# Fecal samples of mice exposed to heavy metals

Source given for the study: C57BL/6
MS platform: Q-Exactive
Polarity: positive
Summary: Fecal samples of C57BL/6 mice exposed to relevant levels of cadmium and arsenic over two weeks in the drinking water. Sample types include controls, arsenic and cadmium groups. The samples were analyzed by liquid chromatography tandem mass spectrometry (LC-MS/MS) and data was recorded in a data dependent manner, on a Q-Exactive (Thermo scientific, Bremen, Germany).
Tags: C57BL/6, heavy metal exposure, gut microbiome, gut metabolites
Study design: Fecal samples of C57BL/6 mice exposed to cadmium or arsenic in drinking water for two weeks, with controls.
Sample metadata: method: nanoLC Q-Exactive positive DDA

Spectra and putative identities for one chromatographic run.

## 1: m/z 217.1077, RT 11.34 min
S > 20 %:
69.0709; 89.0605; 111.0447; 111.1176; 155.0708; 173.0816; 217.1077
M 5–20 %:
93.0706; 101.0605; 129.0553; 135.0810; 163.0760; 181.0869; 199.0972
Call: Best ion formula, uncertain: C10H17O5+.
Peaks: 69.0709 C5H9+ | 89.0605 C4H9O2+ | 93.0706 C7H9+ | 101.0605 C5H9O2+ | 111.0447 C6H7O2+ | 111.1176 C8H15+ | 129.0553 C6H9O3+ (C4H8O2 lost) | 135.0810 C9H11O+ (CH6O4 lost) | 155.0708 C8H11O3+ (C2H6O2 lost) | 163.0760 C10H11O2+ (3 H2O lost) | 173.0816 C8H13O4+ (C2H4O lost) | 181.0869 C10H13O3+ (2 H2O lost) | 199.0972 C10H15O4+ (H2O lost) | 217.1077 C10H17O5+ precursor

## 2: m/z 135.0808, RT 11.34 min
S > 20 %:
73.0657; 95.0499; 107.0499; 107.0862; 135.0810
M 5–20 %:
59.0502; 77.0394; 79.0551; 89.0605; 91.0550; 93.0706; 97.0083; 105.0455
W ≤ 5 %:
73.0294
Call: Composition C9H11O+; not identified further.
Peaks: 59.0502 C3H7O+ (C6H4 lost) | 77.0394 C6H5+ (C3H6O lost) | 79.0551 C6H7+ (C3H4O lost) | 91.0550 C7H7+ (C2H4O lost) | 93.0706 C7H9+ (C2H2O lost) | 95.0499 C6H7O+ (C3H4 lost) | 107.0499 C7H7O+ (C2H4 lost) | 107.0862 C8H11+ (CO lost) | 135.0810 C9H11O+ precursor

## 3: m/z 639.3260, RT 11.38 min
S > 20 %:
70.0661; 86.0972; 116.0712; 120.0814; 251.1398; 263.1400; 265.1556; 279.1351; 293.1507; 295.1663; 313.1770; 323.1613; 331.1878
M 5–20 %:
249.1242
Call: Ion C30H47N4O11+, likely [M+H]+ of C30H46N4O11; structure open.
Structure candidates for C30H46N4O11 [M+H]+, most likely first: CC(C)CC(NC(=O)C(NCC(=O)C(O)C(O)C(O)CO)C(C)O)C(=O)NC(Cc1ccccc1)C(=O)N1CCCC1C(=O)O (in silico), p=0.18 | something else, p=0.82
Peaks: 70.0661 C4H8N+ | 86.0972 C5H12N+ | 116.0712 C5H10NO2+ | 120.0814 C8H10N+ | 249.1242 C13H17N2O3+ | 251.1398 C13H19N2O3+ | 263.1400 C14H19N2O3+ | 265.1556 C14H21N2O3+ | 279.1351 C14H19N2O4+ | 293.1507 C15H21N2O4+ | 295.1663 C15H23N2O4+ | 313.1770 C15H25N2O5+ | 323.1613 C16H23N2O5+ | 331.1878 C15H27N2O6+

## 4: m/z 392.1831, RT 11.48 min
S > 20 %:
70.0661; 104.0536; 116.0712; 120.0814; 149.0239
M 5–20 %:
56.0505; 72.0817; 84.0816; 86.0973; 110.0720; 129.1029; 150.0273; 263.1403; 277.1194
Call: Ion C19H26N3O6+, likely [M+H]+ of C19H25N3O6; structure open. Likely class: Carboxylic acids and derivatives.
Peaks: 56.0505 C3H6N+ | 70.0661 C4H8N+ | 72.0817 C4H10N+ | 84.0816 C5H10N+ | 86.0973 C5H12N+ | 110.0720 C5H8N3+ | 116.0712 C5H10NO2+ | 120.0814 C8H10N+ | 129.1029 C6H13N2O+ | 149.0239 C8H5O3+ | 263.1403 C14H19N2O3+ | 277.1194 C14H17N2O4+

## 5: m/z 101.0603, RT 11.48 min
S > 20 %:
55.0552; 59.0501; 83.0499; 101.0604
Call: Ion C5H9O2+, likely [M+H]+ of C5H8O2; structure open. Likely class: Lactones.
Structure candidates for C5H8O2 [M+H]+, most likely first: 5-valerolactone, O=C1CCCCO1, p=0.47 | pent-2-enoic acid, CCC=CC(=O)O, p=0.09 | 4-ethyloxetan-2-one, CCC1CC(=O)O1, p=0.05 | something else, p=0.39
Peaks: 55.0552 C4H7+ (CH2O2 lost) | 59.0501 C3H7O+ (C2H2O lost) | 83.0499 C5H7O+ (H2O lost) | 101.0604 C5H9O2+ precursor

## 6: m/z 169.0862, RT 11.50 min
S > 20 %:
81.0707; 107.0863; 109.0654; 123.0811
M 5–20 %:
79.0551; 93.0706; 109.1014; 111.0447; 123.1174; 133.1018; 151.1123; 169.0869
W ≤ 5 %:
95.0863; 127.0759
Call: Composition C9H13O3+; not identified further.
Peaks: 79.0551 C6H7+ (C3H6O3 lost) | 81.0707 C6H9+ (C3H4O3 lost) | 93.0706 C7H9+ (C2H4O3 lost) | 95.0863 C7H11+ (C2H2O3 lost) | 107.0863 C8H11+ (CH2O3 lost) | 109.0654 C7H9O+ (C2H4O2 lost) | 111.0447 C6H7O2+ (C3H6O lost) | 123.0811 C8H11O+ (CH2O2 lost) | 127.0759 C7H11O2+ (C2H2O lost) | 169.0869 C9H13O3+ precursor

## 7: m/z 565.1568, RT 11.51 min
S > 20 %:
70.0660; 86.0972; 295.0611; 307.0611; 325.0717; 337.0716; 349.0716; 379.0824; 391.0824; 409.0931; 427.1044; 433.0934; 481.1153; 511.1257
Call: No confident match or formula.

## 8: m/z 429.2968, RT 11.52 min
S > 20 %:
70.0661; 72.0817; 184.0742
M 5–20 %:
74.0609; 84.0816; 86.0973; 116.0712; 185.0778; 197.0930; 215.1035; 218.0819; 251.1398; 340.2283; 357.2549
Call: Ion C22H41N2O6+, likely [M+H]+ of C22H40N2O6; structure open.
Peaks: 70.0661 C4H8N+ | 72.0817 C4H10N+ | 74.0609 C3H8NO+ | 84.0816 C5H10N+ | 86.0973 C5H12N+ | 116.0712 C5H10NO2+ | 184.0742 C9H12O4+• | 197.0930 C9H13N2O3+ | 215.1035 C9H15N2O4+ | 218.0819 C12H12NO3+ | 340.2283 C22H30NO2+ (H11NO4 lost) | 357.2549 C22H33N2O2+ (H8O4 lost)

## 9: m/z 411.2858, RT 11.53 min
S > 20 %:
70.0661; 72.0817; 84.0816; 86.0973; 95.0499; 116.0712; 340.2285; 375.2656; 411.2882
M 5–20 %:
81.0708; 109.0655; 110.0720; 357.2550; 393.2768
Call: Composition C22H39N2O5+; not identified further. Another ion of the same compound would help confirm this.
Peaks: 70.0661 C4H8N+ | 72.0817 C4H10N+ | 81.0708 C6H9+ | 84.0816 C5H10N+ | 86.0973 C5H12N+ | 95.0499 C6H7O+ | 109.0655 C7H9O+ | 116.0712 C5H10NO2+ | 340.2285 C22H30NO2+ (H9NO3 lost) | 357.2550 C22H33N2O2+ (3 H2O lost) | 375.2656 C22H35N2O3+ (2 H2O lost) | 393.2768 C22H37N2O4+ (H2O lost) | 411.2882 C22H39N2O5+ precursor

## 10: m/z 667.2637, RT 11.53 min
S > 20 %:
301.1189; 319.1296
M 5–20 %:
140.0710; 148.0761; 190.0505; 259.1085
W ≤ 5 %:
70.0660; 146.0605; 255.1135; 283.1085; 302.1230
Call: Unknown.

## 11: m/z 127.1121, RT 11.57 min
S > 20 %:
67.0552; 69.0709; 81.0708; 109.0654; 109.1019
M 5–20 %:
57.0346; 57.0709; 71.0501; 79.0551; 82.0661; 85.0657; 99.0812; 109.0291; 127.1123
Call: Composition C8H15O+; not identified further.
Peaks: 57.0346 C3H5O+ (C5H10 lost) | 57.0709 C4H9+ (C4H6O lost) | 67.0552 C5H7+ (C3H8O lost) | 69.0709 C5H9+ (C3H6O lost) | 71.0501 C4H7O+ (C4H8 lost) | 79.0551 C6H7+ (C2H8O lost) | 81.0708 C6H9+ (C2H6O lost) | 85.0657 C5H9O+ (C3H6 lost) | 99.0812 C6H11O+ (C2H4 lost) | 109.1019 C8H13+ (H2O lost) | 127.1123 C8H15O+ precursor

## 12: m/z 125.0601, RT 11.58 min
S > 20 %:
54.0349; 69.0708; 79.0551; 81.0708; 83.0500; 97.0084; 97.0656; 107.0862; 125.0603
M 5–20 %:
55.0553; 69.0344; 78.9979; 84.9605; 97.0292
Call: Composition C7H9O2+; not identified further. May be an in-source fragment.
Peaks: 55.0553 C4H7+ (C3H2O2 lost) | 69.0344 C4H5O+ (C3H4O lost) | 69.0708 C5H9+ (C2O2 lost) | 79.0551 C6H7+ (CH2O2 lost) | 81.0708 C6H9+ (CO2 lost) | 83.0500 C5H7O+ (C2H2O lost) | 97.0292 C5H5O2+ (C2H4 lost) | 97.0656 C6H9O+ (CO lost) | 125.0603 C7H9O2+ precursor

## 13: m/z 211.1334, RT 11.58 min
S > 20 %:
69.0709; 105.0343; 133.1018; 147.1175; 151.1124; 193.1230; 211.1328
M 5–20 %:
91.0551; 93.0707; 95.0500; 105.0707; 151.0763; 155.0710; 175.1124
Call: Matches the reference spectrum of Jasmonic acid. Formula C12H18O3, ion [M+H]+, structure C1(CC(=O)O)CCC(=O)C1CC=CCC. Belongs to Lipids and lipid-like molecules > Fatty Acyls.
Peaks: 69.0709 C5H9+ from *CC=CCC | 91.0551 C7H7+ | 93.0707 C7H9+ | 95.0500 C6H7O+ | 105.0707 C8H9+ | 133.1018 C10H13+ (C2H6O3 lost) | 147.1175 C11H15+ (CH2O2 + H2O lost) | 151.0763 C9H11O2+ (C3H8O lost) | 151.1124 C10H15O+ from *C1CCC(=O)C1CC=CCC | 155.0710 C8H11O3+ from *CC1C(=O)CCC1CC(=O)O | 175.1124 C12H15O+ (2 H2O lost) | 193.1230 C12H17O2+ (H2O lost) | 211.1328 C12H19O3+ precursor

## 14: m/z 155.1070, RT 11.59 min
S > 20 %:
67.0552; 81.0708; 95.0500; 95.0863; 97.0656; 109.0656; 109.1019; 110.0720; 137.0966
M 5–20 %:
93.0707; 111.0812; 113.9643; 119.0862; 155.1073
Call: Ion C9H15O2+, likely [M+H]+ of C9H14O2; structure open.
Structure candidates for C9H14O2 [M+H]+, most likely first: 5-pent-1-enyloxolan-2-one, CCCC=CC1CCC(=O)O1, p=0.21 | something else, p=0.79
Peaks: 67.0552 C5H7+ (C4H8O2 lost) | 81.0708 C6H9+ (C3H6O2 lost) | 93.0707 C7H9+ (C2H6O2 lost) | 95.0500 C6H7O+ (C3H8O lost) | 95.0863 C7H11+ (C2H4O2 lost) | 97.0656 C6H9O+ (C3H6O lost) | 109.0656 C7H9O+ (C2H6O lost) | 109.1019 C8H13+ (CH2O2 lost) | 111.0812 C7H11O+ (C2H4O lost) | 119.0862 C9H11+ (2 H2O lost) | 137.0966 C9H13O+ (H2O lost) | 155.1073 C9H15O2+ precursor

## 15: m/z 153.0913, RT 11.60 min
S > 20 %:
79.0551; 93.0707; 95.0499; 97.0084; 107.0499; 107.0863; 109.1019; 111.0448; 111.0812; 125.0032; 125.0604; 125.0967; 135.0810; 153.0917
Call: Composition C9H13O2+; not identified further.
Peaks: 79.0551 C6H7+ (C3H6O2 lost) | 93.0707 C7H9+ (C2H4O2 lost) | 95.0499 C6H7O+ (C3H6O lost) | 107.0499 C7H7O+ (C2H6O lost) | 107.0863 C8H11+ (CH2O2 lost) | 109.1019 C8H13+ (CO2 lost) | 111.0448 C6H7O2+ (C3H6 lost) | 111.0812 C7H11O+ (C2H2O lost) | 125.0604 C7H9O2+ (C2H4 lost) | 125.0967 C8H13O+ (CO lost) | 135.0810 C9H11O+ (H2O lost) | 153.0917 C9H13O2+ precursor

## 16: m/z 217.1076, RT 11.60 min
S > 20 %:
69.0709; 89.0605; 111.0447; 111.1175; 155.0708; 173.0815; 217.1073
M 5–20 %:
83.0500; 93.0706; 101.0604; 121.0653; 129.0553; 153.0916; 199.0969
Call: Composition C10H17O5+; not identified further.
Peaks: 69.0709 C5H9+ | 83.0500 C5H7O+ | 89.0605 C4H9O2+ | 93.0706 C7H9+ | 101.0604 C5H9O2+ | 111.0447 C6H7O2+ | 111.1175 C8H15+ | 121.0653 C8H9O+ (C2H8O4 lost) | 129.0553 C6H9O3+ (C4H8O2 lost) | 153.0916 C9H13O2+ (CH2O2 + H2O lost) | 155.0708 C8H11O3+ (C2H6O2 lost) | 173.0815 C8H13O4+ (C2H4O lost) | 199.0969 C10H15O4+ (H2O lost) | 217.1073 C10H17O5+ precursor

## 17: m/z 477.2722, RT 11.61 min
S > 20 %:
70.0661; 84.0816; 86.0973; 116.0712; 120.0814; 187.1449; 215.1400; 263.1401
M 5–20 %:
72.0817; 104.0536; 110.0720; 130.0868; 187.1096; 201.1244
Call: Ion C24H37N4O6+, likely [M+H]+ of C24H36N4O6; structure open. Likely class: Polypeptides.
Structure candidates for C24H36N4O6 [M+H]+, most likely first: CCC(C)C(NC(=O)C(N)C(C)O)C(=O)NC(Cc1ccccc1)C(=O)N1CCCC1C(=O)O (in silico), p=0.19 | CC(C)CC(NC(=O)C(N)C(C)O)C(=O)NC(Cc1ccccc1)C(=O)N1CCCC1C(=O)O (in silico), p=0.03 | something else, p=0.78
Peaks: 70.0661 C4H8N+ | 72.0817 C4H10N+ | 84.0816 C5H10N+ | 86.0973 C5H12N+ | 110.0720 C5H8N3+ | 116.0712 C5H10NO2+ | 120.0814 C8H10N+ | 130.0868 C6H12NO2+ | 187.1096 C8H15N2O3+ | 187.1449 C9H19N2O2+ | 201.1244 C9H17N2O3+ | 215.1400 C10H19N2O3+ | 263.1401 C14H19N2O3+

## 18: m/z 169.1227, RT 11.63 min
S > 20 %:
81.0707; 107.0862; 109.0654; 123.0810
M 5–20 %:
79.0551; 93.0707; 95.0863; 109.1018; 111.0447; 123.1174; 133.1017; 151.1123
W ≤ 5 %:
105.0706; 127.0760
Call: Composition C10H17O2+; not identified further.
Peaks: 79.0551 C6H7+ (C4H10O2 lost) | 81.0707 C6H9+ (C4H8O2 lost) | 93.0707 C7H9+ (C3H8O2 lost) | 95.0863 C7H11+ (C3H6O2 lost) | 107.0862 C8H11+ (C2H6O2 lost) | 109.0654 C7H9O+ (C3H8O lost) | 109.1018 C8H13+ (C2H4O2 lost) | 111.0447 C6H7O2+ (C4H10 lost) | 123.0810 C8H11O+ (C2H6O lost) | 123.1174 C9H15+ (CH2O2 lost) | 127.0760 C7H11O2+ (C3H6 lost) | 133.1017 C10H13+ (2 H2O lost) | 151.1123 C10H15O+ (H2O lost)

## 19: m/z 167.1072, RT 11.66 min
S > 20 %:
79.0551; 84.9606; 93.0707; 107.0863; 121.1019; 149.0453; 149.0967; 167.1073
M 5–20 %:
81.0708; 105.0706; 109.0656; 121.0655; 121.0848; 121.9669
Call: Composition C10H15O2+; not identified further.
Peaks: 79.0551 C6H7+ (C4H8O2 lost) | 81.0708 C6H9+ (C4H6O2 lost) | 93.0707 C7H9+ (C3H6O2 lost) | 105.0706 C8H9+ (C2H6O2 lost) | 107.0863 C8H11+ (C2H4O2 lost) | 109.0656 C7H9O+ (C3H6O lost) | 121.0655 C8H9O+ (C2H6O lost) | 121.1019 C9H13+ (CH2O2 lost) | 149.0967 C10H13O+ (H2O lost) | 167.1073 C10H15O2+ precursor

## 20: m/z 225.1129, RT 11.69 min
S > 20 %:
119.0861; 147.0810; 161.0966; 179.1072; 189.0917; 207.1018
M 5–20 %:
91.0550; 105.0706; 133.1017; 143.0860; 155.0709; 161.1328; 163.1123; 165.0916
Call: Composition C12H17O4+; not identified further.
Peaks: 91.0550 C7H7+ | 105.0706 C8H9+ | 119.0861 C9H11+ | 133.1017 C10H13+ (C2H4O4 lost) | 143.0860 C11H11+ (CH6O4 lost) | 147.0810 C10H11O+ (C2H6O3 lost) | 155.0709 C8H11O3+ (C4H6O lost) | 161.0966 C11H13O+ (CH2O2 + H2O lost) | 163.1123 C11H15O+ (CH2O3 lost) | 165.0916 C10H13O2+ (C2H4O2 lost) | 179.1072 C11H15O2+ (CH2O2 lost) | 189.0917 C12H13O2+ (2 H2O lost) | 207.1018 C12H15O3+ (H2O lost)

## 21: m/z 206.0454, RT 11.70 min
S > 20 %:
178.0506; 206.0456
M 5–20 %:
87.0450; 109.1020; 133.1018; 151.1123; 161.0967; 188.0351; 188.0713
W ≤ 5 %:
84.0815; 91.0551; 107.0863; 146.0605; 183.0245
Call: Ion C10H8NO4+, likely [M+H]+ of C10H7NO4; structure open.
Peaks: 91.0551 C7H7+ | 178.0506 C9H8NO3+ (CO lost) | 188.0351 C10H6NO3+ (H2O lost) | 206.0456 C10H8NO4+ precursor

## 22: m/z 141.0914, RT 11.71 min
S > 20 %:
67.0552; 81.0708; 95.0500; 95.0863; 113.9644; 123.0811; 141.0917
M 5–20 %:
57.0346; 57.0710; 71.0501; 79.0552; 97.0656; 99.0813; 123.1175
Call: Ion C8H13O2+, likely [M+H]+ of C8H12O2; structure open.
Peaks: 57.0346 C3H5O+ (C5H8O lost) | 57.0710 C4H9+ (C4H4O2 lost) | 67.0552 C5H7+ (C3H6O2 lost) | 71.0501 C4H7O+ (C4H6O lost) | 79.0552 C6H7+ (C2H6O2 lost) | 81.0708 C6H9+ (C2H4O2 lost) | 95.0500 C6H7O+ (C2H6O lost) | 95.0863 C7H11+ (CH2O2 lost) | 97.0656 C6H9O+ (C2H4O lost) | 99.0813 C6H11O+ (C2H2O lost) | 123.0811 C8H11O+ (H2O lost) | 141.0917 C8H13O2+ precursor

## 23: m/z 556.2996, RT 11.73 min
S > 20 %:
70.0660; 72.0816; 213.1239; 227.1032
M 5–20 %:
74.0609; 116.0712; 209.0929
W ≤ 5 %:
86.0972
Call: Composition C25H42N5O9+; not identified further. Likely class: Polypeptides.
Peaks: 70.0660 C4H8N+ | 72.0816 C4H10N+ | 74.0609 C3H8NO+ | 116.0712 C5H10NO2+ | 209.0929 C10H13N2O3+ | 213.1239 C10H17N2O3+ | 227.1032 C10H15N2O4+

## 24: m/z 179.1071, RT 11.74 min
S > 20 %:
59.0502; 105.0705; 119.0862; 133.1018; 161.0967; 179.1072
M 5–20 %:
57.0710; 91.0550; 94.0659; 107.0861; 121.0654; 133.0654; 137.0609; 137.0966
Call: Composition C11H15O2+; not identified further. Co-elutes with 20, which gives this ion as a fragment: possibly formed in the source.
Peaks: 57.0710 C4H9+ | 59.0502 C3H7O+ | 91.0550 C7H7+ (C4H8O2 lost) | 105.0705 C8H9+ (C3H6O2 lost) | 107.0861 C8H11+ (C3H4O2 lost) | 119.0862 C9H11+ (C2H4O2 lost) | 121.0654 C8H9O+ (C3H6O lost) | 133.0654 C9H9O+ (C2H6O lost) | 133.1018 C10H13+ (CH2O2 lost) | 137.0609 C8H9O2+ (C3H6 lost) | 137.0966 C9H13O+ (C2H2O lost) | 161.0967 C11H13O+ (H2O lost) | 179.1072 C11H15O2+ precursor

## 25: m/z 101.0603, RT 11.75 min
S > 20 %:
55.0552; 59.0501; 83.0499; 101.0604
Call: Ion C5H9O2+, likely [M+H]+ of C5H8O2; structure open. Likely class: Lactones.
Structure candidates for C5H8O2 [M+H]+, most likely first: 5-valerolactone, O=C1CCCCO1, p=0.47 | pent-2-enoic acid, CCC=CC(=O)O, p=0.09 | 4-ethyloxetan-2-one, CCC1CC(=O)O1, p=0.05 | something else, p=0.39
Peaks: 55.0552 C4H7+ (CH2O2 lost) | 59.0501 C3H7O+ (C2H2O lost) | 83.0499 C5H7O+ (H2O lost) | 101.0604 C5H9O2+ precursor

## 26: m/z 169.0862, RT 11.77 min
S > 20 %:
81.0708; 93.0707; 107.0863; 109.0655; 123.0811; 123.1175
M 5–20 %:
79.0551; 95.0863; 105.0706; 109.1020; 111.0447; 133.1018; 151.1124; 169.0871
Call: Composition C9H13O3+; not identified further. May be an in-source fragment.
Peaks: 79.0551 C6H7+ (C3H6O3 lost) | 81.0708 C6H9+ (C3H4O3 lost) | 93.0707 C7H9+ (C2H4O3 lost) | 95.0863 C7H11+ (C2H2O3 lost) | 105.0706 C8H9+ (CH2O2 + H2O lost) | 107.0863 C8H11+ (CH2O3 lost) | 109.0655 C7H9O+ (C2H4O2 lost) | 111.0447 C6H7O2+ (C3H6O lost) | 123.0811 C8H11O+ (CH2O2 lost) | 169.0871 C9H13O3+ precursor

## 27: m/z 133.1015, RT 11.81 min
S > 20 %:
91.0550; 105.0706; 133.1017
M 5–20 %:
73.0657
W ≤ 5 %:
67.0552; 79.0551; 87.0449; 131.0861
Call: Composition C10H13+; not identified further.
Peaks: 67.0552 C5H7+ (C5H6 lost) | 79.0551 C6H7+ (C4H6 lost) | 91.0550 C7H7+ (C3H6 lost) | 105.0706 C8H9+ (C2H4 lost) | 133.1017 C10H13+ precursor

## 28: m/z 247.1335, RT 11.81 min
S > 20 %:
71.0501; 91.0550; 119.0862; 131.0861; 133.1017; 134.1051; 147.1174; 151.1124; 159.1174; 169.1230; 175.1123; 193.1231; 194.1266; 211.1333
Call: The ion is best explained as C15H19O3+.
Peaks: 71.0501 C4H7O+ | 91.0550 C7H7+ | 119.0862 C9H11+ | 131.0861 C10H11+ | 133.1017 C10H13+ | 147.1174 C11H15+ | 151.1124 C10H15O+ (C5H4O2 lost) | 159.1174 C12H15+ (C3H4O3 lost) | 175.1123 C12H15O+ (C3H4O2 lost) | 193.1231 C12H17O2+ (C3H2O lost)

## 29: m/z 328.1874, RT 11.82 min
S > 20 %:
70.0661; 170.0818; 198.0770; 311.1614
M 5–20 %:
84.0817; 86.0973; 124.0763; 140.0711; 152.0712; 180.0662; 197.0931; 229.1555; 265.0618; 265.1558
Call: Composition C15H26N3O5+; not identified further.
Peaks: 70.0661 C4H8N+ | 84.0817 C5H10N+ | 86.0973 C5H12N+ | 124.0763 C7H10NO+ | 140.0711 C7H10NO2+ | 152.0712 C8H10NO2+ | 170.0818 C8H12NO3+ | 180.0662 C9H10NO3+ | 197.0931 C9H13N2O3+ | 198.0770 C9H12NO4+ | 229.1555 C11H21N2O3+ (C4H5NO2 lost) | 265.1558 C14H21N2O3+ (CH5NO2 lost) | 311.1614 C15H23N2O5+ (NH3 lost)

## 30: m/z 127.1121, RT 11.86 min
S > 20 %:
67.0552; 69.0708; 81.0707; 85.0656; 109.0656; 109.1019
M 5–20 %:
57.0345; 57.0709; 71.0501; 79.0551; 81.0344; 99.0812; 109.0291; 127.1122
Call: Composition C8H15O+; not identified further.
Peaks: 57.0345 C3H5O+ (C5H10 lost) | 57.0709 C4H9+ (C4H6O lost) | 67.0552 C5H7+ (C3H8O lost) | 69.0708 C5H9+ (C3H6O lost) | 71.0501 C4H7O+ (C4H8 lost) | 79.0551 C6H7+ (C2H8O lost) | 81.0707 C6H9+ (C2H6O lost) | 85.0656 C5H9O+ (C3H6 lost) | 99.0812 C6H11O+ (C2H4 lost) | 109.1019 C8H13+ (H2O lost) | 127.1122 C8H15O+ precursor

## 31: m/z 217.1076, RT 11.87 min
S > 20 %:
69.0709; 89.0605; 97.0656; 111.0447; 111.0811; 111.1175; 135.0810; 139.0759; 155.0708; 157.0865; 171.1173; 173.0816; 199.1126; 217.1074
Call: Best ion formula, uncertain: C10H17O5+.
Peaks: 69.0709 C5H9+ | 89.0605 C4H9O2+ | 97.0656 C6H9O+ | 111.0447 C6H7O2+ | 111.0811 C7H11O+ | 111.1175 C8H15+ | 135.0810 C9H11O+ (CH6O4 lost) | 139.0759 C8H11O2+ (C2H6O3 lost) | 155.0708 C8H11O3+ (C2H6O2 lost) | 157.0865 C8H13O3+ (C2H4O2 lost) | 173.0816 C8H13O4+ (C2H4O lost) | 217.1074 C10H17O5+ precursor

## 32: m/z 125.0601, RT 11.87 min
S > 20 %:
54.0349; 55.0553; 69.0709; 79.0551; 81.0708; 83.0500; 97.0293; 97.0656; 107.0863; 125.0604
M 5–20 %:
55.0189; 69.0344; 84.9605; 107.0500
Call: Composition C7H9O2+; not identified further.
Peaks: 55.0189 C3H3O+ (C4H6O lost) | 55.0553 C4H7+ (C3H2O2 lost) | 69.0344 C4H5O+ (C3H4O lost) | 69.0709 C5H9+ (C2O2 lost) | 79.0551 C6H7+ (CH2O2 lost) | 81.0708 C6H9+ (CO2 lost) | 83.0500 C5H7O+ (C2H2O lost) | 97.0293 C5H5O2+ (C2H4 lost) | 97.0656 C6H9O+ (CO lost) | 107.0500 C7H7O+ (H2O lost) | 125.0604 C7H9O2+ precursor

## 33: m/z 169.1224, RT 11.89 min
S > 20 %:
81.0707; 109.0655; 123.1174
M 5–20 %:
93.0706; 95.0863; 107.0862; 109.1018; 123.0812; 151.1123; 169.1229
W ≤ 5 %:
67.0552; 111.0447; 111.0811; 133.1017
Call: Composition C10H17O2+; not identified further.
Peaks: 67.0552 C5H7+ | 81.0707 C6H9+ (C4H8O2 lost) | 93.0706 C7H9+ (C3H8O2 lost) | 95.0863 C7H11+ (C3H6O2 lost) | 107.0862 C8H11+ (C2H6O2 lost) | 109.0655 C7H9O+ (C3H8O lost) | 109.1018 C8H13+ (C2H4O2 lost) | 111.0447 C6H7O2+ (C4H10 lost) | 123.0812 C8H11O+ (C2H6O lost) | 123.1174 C9H15+ (CH2O2 lost) | 133.1017 C10H13+ (2 H2O lost) | 151.1123 C10H15O+ (H2O lost) | 169.1229 C10H17O2+ precursor
